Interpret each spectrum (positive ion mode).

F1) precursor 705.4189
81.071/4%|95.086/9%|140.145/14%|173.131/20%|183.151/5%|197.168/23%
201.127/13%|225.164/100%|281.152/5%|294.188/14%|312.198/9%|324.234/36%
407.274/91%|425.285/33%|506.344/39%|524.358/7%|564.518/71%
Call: No confident match or formula. Retention time: 327 s.

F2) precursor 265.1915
55.054/2%|69.070/2%|70.065/39% C4H8N+|72.081/33% C4H10N+|79.054/2%|107.085/3%
112.076/5% C6H10NO+|114.091/26% C6H12NO+|136.112/7% C9H14N+|152.107/13% C9H14NO+|154.123/13% C9H16NO+|164.107/77% C10H14NO+
178.159/3%|188.143/2%|205.170/5% C13H21N2+ (loss of C2H4O2)|206.154/100% C13H20NO+ (loss of C2H5NO)|223.181/17% C13H23N2O+ (loss of C2H2O)|265.191/10% precursor
Call: Ion formula C15H25N2O2+; adduct and structure open. Retention time: 328 s.

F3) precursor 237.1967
55.054/2%|55.934/11%|56.049/2%|70.065/38% C4H8N+|72.081/72% C4H10N+|84.081/4% C5H10N+
109.065/2%|164.107/4% C10H14NO+ (loss of C4H11N)|165.102/11% C9H13N2O+ (loss of C5H12)|166.109/2%|166.123/7% C10H16NO+ (loss of C4H9N)|168.138/13% C10H18NO+ (loss of C4H7N)
178.123/3% C11H16NO+ (loss of C3H9N)|192.174/2%|208.157/4%|219.185/2%|220.170/11% C14H22NO+ (loss of NH3)|237.196/100% precursor
Call: C14H25N2O+; most likely C14H24N2O as [M+H]+. No structure assigned. Retention time: 328 s.
Possible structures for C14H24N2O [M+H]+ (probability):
CC(C)C1=C(C(C)C)C(=O)N2CCCCC2N1 (0.10)
not listed (0.90)

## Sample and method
Organism or sample type: Burkholderia
Instrument: Orbitrap ID-X
Study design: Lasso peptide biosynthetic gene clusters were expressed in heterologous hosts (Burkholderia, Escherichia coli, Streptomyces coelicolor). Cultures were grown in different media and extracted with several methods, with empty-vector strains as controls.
Extract: butanol
Medium: M20
Method: Orbitrap ID-X LC-MS/MS
Project: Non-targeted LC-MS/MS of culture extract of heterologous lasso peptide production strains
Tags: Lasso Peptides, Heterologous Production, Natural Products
